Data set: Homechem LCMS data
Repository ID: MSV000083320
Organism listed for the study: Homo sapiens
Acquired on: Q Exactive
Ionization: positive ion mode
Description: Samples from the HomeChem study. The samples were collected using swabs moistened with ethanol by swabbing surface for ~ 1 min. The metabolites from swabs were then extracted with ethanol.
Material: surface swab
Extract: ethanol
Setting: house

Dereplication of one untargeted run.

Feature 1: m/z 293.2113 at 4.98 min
81.070	26	C6H9+
93.070	29	C7H9+
95.049	54	C6H7O+
95.085	40	C7H11+
107.085	33	C8H11+
109.101	23	C8H13+
119.085	26	C9H11+
121.101	21
123.080	21	C8H11O+
125.096	21
133.101	21	C10H13+
137.096	24	C9H13O+
149.096	22	C10H13O+
151.112	78	C10H15O+
155.106	22	C9H15O2+
163.112	29	C11H15O+
275.200	52	C18H27O2+
293.210	100	C18H29O3+ (precursor)
Which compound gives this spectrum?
The ion is C18H29O3+.

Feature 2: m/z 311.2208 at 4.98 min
81.070	41	C6H9+
93.070	51	C7H9+
95.085	99	C7H11+
99.044	78	C5H7O2+
107.086	38	C8H11+
109.101	58	C8H13+
113.096	32	C7H13O+
119.085	37	C9H11+
123.080	35	C8H11O+
125.096	34
127.112	90	C8H15O+
133.101	36	C10H13+
137.096	33	C9H13O+
151.112	42	C10H15O+
155.107	90	C9H15O2+
165.127	41	C11H17O+
275.200	39	C18H27O2+
293.210	100	C18H29O3+
What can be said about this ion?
The ion is C18H31O4+.

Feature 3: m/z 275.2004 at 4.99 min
81.070	11	C6H9+
91.054	14	C7H7+
93.070	11	C7H9+
95.086	12	C7H11+
105.070	27	C8H9+
107.085	13	C8H11+
119.085	23	C9H11+
121.101	9
131.085	10	C10H11+
133.101	34	C10H13+
145.101	15	C11H13+
147.117	24	C11H15+
159.117	13	C12H15+
173.132	9	C13H17+
189.127	13	C13H17O+
199.148	8	C15H19+
257.190	15	C18H25O+
275.200	100	C18H27O2+ (precursor)
Which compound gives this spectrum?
The ion is C18H27O2+. Class: Fatty Acyls.

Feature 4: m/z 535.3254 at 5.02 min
93.070	8	C7H9+
95.086	6	C7H11+
97.101	6	C7H13+
105.070	6	C8H9+
107.085	8	C8H11+
125.096	6
139.075	7	C8H11O2+
149.096	6	C10H13O+
153.091	11	C9H13O2+
191.105	7
193.119	5
227.127	6	C12H19O4+
277.180	8	C17H25O3+
319.188	12
333.205	10	C20H29O4+
435.273	15	C25H39O6+
517.314	8	C30H45O7+
535.324	100	C30H47O8+ (precursor)
What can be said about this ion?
The ion is C30H47O8+.

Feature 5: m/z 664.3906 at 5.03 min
97.101	29	C7H13+
107.085	14	C8H11+
109.101	15	C8H13+
125.096	48
133.101	34	C10H13+
151.112	30	C10H15O+
189.112	58	C9H17O4+
215.128	20	C11H19O4+
227.128	100	C12H19O4+
245.137	19	C12H21O5+
253.143	31	C14H21O4+
397.221	13	C21H33O7+
415.232	32	C21H35O8+
423.238	22
441.248	40	C23H37O8+
459.257	30	C23H39O9+
611.341	14	C32H51O11+
629.353	14	C32H53O12+
Annotation?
Likely formula C32H54O13 ([M+NH4]+, ion C32H58NO13+).

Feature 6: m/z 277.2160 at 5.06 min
79.054	26	C6H7+
81.070	33	C6H9+
91.054	16	C7H7+
93.070	52	C7H9+
95.085	30	C7H11+
105.070	19	C8H9+
107.085	43	C8H11+
109.101	20	C8H13+
119.085	23	C9H11+
121.101	32
133.101	23	C10H13+
135.117	32	C10H15+
145.101	15	C11H13+
147.117	16	C11H15+
149.132	24	C11H17+
163.112	14	C11H15O+
259.205	17	C18H27O+
277.216	100	C18H29O2+ (precursor)
What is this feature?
The ion is C18H29O2+.

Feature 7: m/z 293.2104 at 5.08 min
81.070	24	C6H9+
93.070	21	C7H9+
95.049	49	C6H7O+
95.085	27	C7H11+
107.085	23	C8H11+
109.101	16	C8H13+
119.085	19	C9H11+
121.101	14
123.080	17	C8H11O+
133.101	15	C10H13+
137.096	30	C9H13O+
149.096	22	C10H13O+
151.112	77	C10H15O+
163.112	21	C11H15O+
223.133	18	C13H19O3+
257.190	14	C18H25O+
275.200	44	C18H27O2+
293.211	100	C18H29O3+ (precursor)
Identity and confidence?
The ion is C18H29O3+.

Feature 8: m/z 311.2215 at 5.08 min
81.070	30	C6H9+
91.054	100	C7H7+
93.070	37	C7H9+
95.086	34	C7H11+
99.044	66	C5H7O2+
99.080	24	C6H11O+
107.085	28	C8H11+
109.101	48	C8H13+
119.085	27	C9H11+
121.101	34
125.096	23
127.112	68	C8H15O+
135.117	27	C10H15+
155.106	58	C9H15O2+
159.117	24	C12H15+
165.127	34	C11H17O+
275.201	30	C18H27O2+
293.211	56	C18H29O3+
What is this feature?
The ion is C18H31O4+.

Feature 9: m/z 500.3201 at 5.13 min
89.060	27	C4H9O2+
125.096	36
133.086	16	C6H13O3+
133.101	19	C10H13+
139.075	13	C8H11O2+
139.111	15	C9H15O+
145.101	14	C11H13+
149.096	29	C10H13O+
151.112	26	C10H15O+
153.091	37	C9H13O2+
165.091	24	C10H13O2+
167.107	57	C10H15O2+
183.102	62	C10H15O3+
195.101	100	C11H15O3+
213.112	19	C11H17O4+
259.169	14	C17H23O2+
277.179	40	C17H25O3+
295.190	61	C17H27O4+
Best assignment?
Likely formula C26H42O8 ([M+NH4]+, ion C26H46NO8+).

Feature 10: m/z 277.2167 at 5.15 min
79.054	21	C6H7+
81.070	26	C6H9+
91.054	10	C7H7+
93.070	42	C7H9+
95.049	14	C6H7O+
95.085	24	C7H11+
105.070	15	C8H9+
107.085	31	C8H11+
109.101	19	C8H13+
119.086	17	C9H11+
121.101	25
133.101	17	C10H13+
135.117	22	C10H15+
147.117	15	C11H15+
149.133	17	C11H17+
151.112	15	C10H15O+
259.206	15	C18H27O+
277.216	100	C18H29O2+ (precursor)
Identity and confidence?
The ion is C18H29O2+.

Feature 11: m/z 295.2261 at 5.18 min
79.054	21	C6H7+
81.070	43	C6H9+
93.070	43	C7H9+
95.049	23	C6H7O+
95.085	37	C7H11+
99.080	18	C6H11O+
105.070	18	C8H9+
107.085	30	C8H11+
109.101	24	C8H13+
119.085	21	C9H11+
121.101	27
125.096	17
133.065	20	C9H9O+
133.101	27	C10H13+
135.117	15	C10H15+
151.112	43	C10H15O+
277.216	86	C18H29O2+
295.226	100	C18H31O3+ (precursor)
What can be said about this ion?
The ion is C18H31O3+. Class: Fatty Acyls.

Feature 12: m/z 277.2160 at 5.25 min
79.054	25	C6H7+
81.070	31	C6H9+
83.086	9	C6H11+
91.054	13	C7H7+
93.070	52	C7H9+
95.085	23	C7H11+
105.070	15	C8H9+
107.085	38	C8H11+
109.101	16	C8H13+
119.085	16	C9H11+
121.101	25
133.101	18	C10H13+
135.117	25	C10H15+
147.117	15	C11H15+
149.132	19	C11H17+
161.132	12	C12H17+
259.205	12	C18H27O+
277.216	100	C18H29O2+ (precursor)
Annotation?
The ion is C18H29O2+.

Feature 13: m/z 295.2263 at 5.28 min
79.054	30	C6H7+
81.070	57	C6H9+
83.086	26	C6H11+
91.054	23	C7H7+
93.070	52	C7H9+
95.085	44	C7H11+
105.070	25	C8H9+
107.085	36	C8H11+
109.101	27	C8H13+
111.080	22	C7H11O+
119.085	23	C9H11+
121.101	29
133.101	34	C10H13+
147.117	22	C11H15+
151.111	28	C10H15O+
179.143	30	C12H19O+
277.216	82	C18H29O2+
295.226	100	C18H31O3+ (precursor)
Annotation?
The ion is C18H31O3+.

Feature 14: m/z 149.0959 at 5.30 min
79.054	3
81.070	2
91.054	21	C7H7+
93.070	12	C7H9+
105.033	7	C7H5O+
107.049	8	C7H7O+
107.085	6	C8H11+
109.065	19	C7H9O+
119.060	3
121.065	100	C8H9O+
121.101	6
131.085	3
149.096	64	C10H13O+ (precursor)
Which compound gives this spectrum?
The ion is C10H13O+.

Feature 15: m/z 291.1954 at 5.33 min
81.070	16	C6H9+
85.065	21	C5H9O+
93.070	14	C7H9+
95.049	17	C6H7O+
95.085	16	C7H11+
99.080	23	C6H11O+
107.049	12	C7H7O+
107.086	12	C8H11+
109.101	17	C8H13+
127.111	13	C8H15O+
137.096	16	C9H13O+
163.112	12	C11H15O+
175.111	16	C12H15O+
187.111	17	C13H15O+
193.122	16	C12H17O2+
245.190	21	C17H25O+
273.185	24	C18H25O2+
291.195	100	C18H27O3+ (precursor)
What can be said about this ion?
The ion is C18H27O3+.

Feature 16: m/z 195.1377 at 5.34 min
79.054	27	C6H7+
81.070	100	C6H9+
83.049	24	C5H7O+
85.065	56	C5H9O+
91.054	19	C7H7+
93.070	72	C7H9+
95.085	35	C7H11+
97.065	20	C6H9O+
101.060	36	C5H9O2+
107.085	56	C8H11+
121.101	28
133.101	36	C10H13+
135.117	68	C10H15+
149.132	40	C11H17+
151.112	32	C10H15O+
159.117	63	C12H15+
177.127	39	C12H17O+
195.138	66	C12H19O2+ (precursor)
Annotation?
The ion is C12H19O2+.

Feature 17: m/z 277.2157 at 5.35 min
79.054	24	C6H7+
81.070	30	C6H9+
91.054	13	C7H7+
93.070	52	C7H9+
95.085	27	C7H11+
105.070	18	C8H9+
107.085	38	C8H11+
109.101	17	C8H13+
119.085	18	C9H11+
121.101	29
133.101	18	C10H13+
135.117	28	C10H15+
145.101	9	C11H13+
147.117	15	C11H15+
149.132	20	C11H17+
161.132	11	C12H17+
259.205	13	C18H27O+
277.216	100	C18H29O2+ (precursor)
What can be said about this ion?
The ion is C18H29O2+.

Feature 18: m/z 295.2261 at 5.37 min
79.054	43	C6H7+
81.070	90	C6H9+
91.054	35	C7H7+
93.070	80	C7H9+
95.085	71	C7H11+
97.065	32	C6H9O+
105.070	38	C8H9+
107.085	59	C8H11+
109.101	46	C8H13+
119.085	42	C9H11+
121.101	42
123.080	31	C8H11O+
133.101	50	C10H13+
135.117	34	C10H15+
151.111	37	C10H15O+
249.222	32	C17H29O+
277.216	100	C18H29O2+
295.226	96	C18H31O3+ (precursor)
Annotation?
The ion is C18H31O3+.

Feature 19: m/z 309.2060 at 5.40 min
79.054	13	C6H7+
81.070	23	C6H9+
93.070	19	C7H9+
95.085	32	C7H11+
99.080	38	C6H11O+
105.070	18	C8H9+
107.085	15	C8H11+
111.080	16	C7H11O+
123.080	48	C8H11O+
125.096	14
131.085	13	C10H11+
133.101	14	C10H13+
151.075	13	C9H11O2+
151.111	19	C10H15O+
175.111	14	C12H15O+
193.123	18	C12H17O2+
273.184	29	C18H25O2+
291.195	100	C18H27O3+
Identity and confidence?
The ion is C18H29O4+.

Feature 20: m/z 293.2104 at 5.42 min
81.070	14	C6H9+
93.070	13	C7H9+
95.049	18	C6H7O+
95.086	23	C7H11+
107.086	16	C8H11+
109.101	13	C8H13+
119.085	12	C9H11+
121.101	12
123.080	13	C8H11O+
125.096	9
137.096	10	C9H13O+
145.101	9	C11H13+
149.096	13	C10H13O+
151.112	36	C10H15O+
163.111	10	C11H15O+
177.127	10	C12H17O+
275.200	19	C18H27O2+
293.211	100	C18H29O3+ (precursor)
Annotation?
The ion is C18H29O3+.

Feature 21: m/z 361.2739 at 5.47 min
81.070	42	C6H9+
85.065	38	C5H9O+
93.070	56	C7H9+
95.085	88	C7H11+
105.070	29	C8H9+
106.050	47
107.085	83	C8H11+
109.101	58	C8H13+
111.117	28	C8H15+
121.101	100
123.080	48	C8H11O+
125.096	69
133.101	29	C10H13+
135.117	34	C10H15+
147.117	41	C11H15+
149.096	34	C10H13O+
149.132	71	C11H17+
189.127	44	C13H17O+
What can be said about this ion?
The ion is C23H37O3+.

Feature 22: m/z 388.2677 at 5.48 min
79.054	6	C6H7+
81.070	9	C6H9+
83.049	4
83.086	6	C6H11+
85.064	3
91.054	31	C7H7+
93.070	100	C7H9+
95.049	17	C6H7O+
95.085	6	C7H11+
101.060	4	C5H9O2+
107.085	4	C8H11+
111.080	15	C7H11O+
119.086	3
121.101	4
125.096	3
133.102	3
154.123	3
255.232	6	C16H31O2+
Best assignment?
The ion is C20H38NO6+.

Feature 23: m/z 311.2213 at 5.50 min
79.054	14	C6H7+
81.070	29	C6H9+
83.086	16	C6H11+
93.070	21	C7H9+
95.085	32	C7H11+
97.101	20	C7H13+
99.080	10	C6H11O+
107.085	23	C8H11+
109.101	20	C8H13+
119.085	10	C9H11+
121.101	14
125.096	31
133.101	10	C10H13+
151.112	10	C10H15O+
167.106	16	C10H15O2+
275.200	12	C18H27O2+
293.211	100	C18H29O3+
311.220	12	C18H31O4+ (precursor)
What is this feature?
The ion is C18H31O4+.

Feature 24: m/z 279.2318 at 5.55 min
79.054	25	C6H7+
81.070	76	C6H9+
93.070	51	C7H9+
95.085	100	C7H11+
99.044	20	C5H7O2+
107.085	59	C8H11+
109.101	52	C8H13+
119.085	34	C9H11+
121.101	39
123.116	25	C9H15+
133.101	27	C10H13+
135.116	40	C10H15+
149.132	21	C11H17+
159.116	22
203.180	23	C15H23+
243.210	28	C18H27+
261.220	23	C18H29O+
279.231	65	C18H31O2+ (precursor)
Which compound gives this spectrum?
The ion is C18H31O2+.

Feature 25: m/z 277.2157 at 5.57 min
79.054	54	C6H7+
81.070	40	C6H9+
91.054	15	C7H7+
93.070	100	C7H9+
95.049	11	C6H7O+
95.085	32	C7H11+
105.070	17	C8H9+
107.085	70	C8H11+
109.101	23	C8H13+
119.085	14	C9H11+
121.101	69
133.101	23	C10H13+
135.117	85	C10H15+
147.117	14	C11H15+
149.132	39	C11H17+
161.132	10	C12H17+
163.148	9	C12H19+
277.216	81	C18H29O2+ (precursor)
What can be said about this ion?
The ion is C18H29O2+. Possibly formed in the source.

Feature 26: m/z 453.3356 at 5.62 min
81.070	11	C6H9+
83.086	6	C6H11+
93.070	11	C7H9+
95.086	11	C7H11+
105.070	10	C8H9+
107.085	16	C8H11+
109.101	17	C8H13+
119.085	13	C9H11+
121.101	10
123.117	7	C9H15+
125.096	6
133.101	12	C10H13+
135.117	7	C10H15+
145.101	8	C11H13+
147.117	7	C11H15+
203.179	7	C15H23+
435.326	34	C30H43O2+
453.336	100	C30H45O3+ (precursor)
Which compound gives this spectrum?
The ion is C30H45O3+.

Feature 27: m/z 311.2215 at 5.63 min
81.070	32	C6H9+
93.070	24	C7H9+
95.049	15	C6H7O+
95.085	39	C7H11+
99.080	17	C6H11O+
101.060	16	C5H9O2+
105.070	14	C8H9+
107.085	19	C8H11+
109.101	24	C8H13+
111.044	27	C6H7O2+
121.101	17
123.080	17	C8H11O+
125.096	29
127.112	15	C8H15O+
133.101	19	C10H13+
151.111	17	C10H15O+
275.202	22
293.211	100	C18H29O3+
Identity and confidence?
The ion is C18H31O4+.

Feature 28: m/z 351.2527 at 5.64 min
79.054	35	C6H7+
81.070	55	C6H9+
91.054	25	C7H7+
93.070	63	C7H9+
95.085	41	C7H11+
99.080	47	C6H11O+
105.070	28	C8H9+
107.085	44	C8H11+
109.101	25	C8H13+
119.085	24	C9H11+
121.101	37
133.101	26	C10H13+
135.117	40	C10H15+
151.111	34	C10H15O+
161.132	28	C12H17+
179.143	100	C12H19O+
277.216	42	C18H29O2+
351.253	39	C21H35O4+ (precursor)
What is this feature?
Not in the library, but it fragments like FA 18:3;O offset by +56.0262 = +C3H4O. (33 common, 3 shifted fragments) Likely C21H34O4, observed as [M+H]+. The scaffold is a hypothesis.

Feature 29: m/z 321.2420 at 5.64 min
79.054	35	C6H7+
81.070	60	C6H9+
93.070	70	C7H9+
95.085	68	C7H11+
105.070	46	C8H9+
107.085	82	C8H11+
109.101	37	C8H13+
119.085	43	C9H11+
121.101	45
125.096	54
133.101	56	C10H13+
135.117	50	C10H15+
145.101	35	C11H13+
147.117	48	C11H15+
149.096	60	C10H13O+
151.111	56	C10H15O+
275.200	100	C18H27O2+
321.242	87	C20H33O3+ (precursor)
What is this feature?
The ion is C20H33O3+.
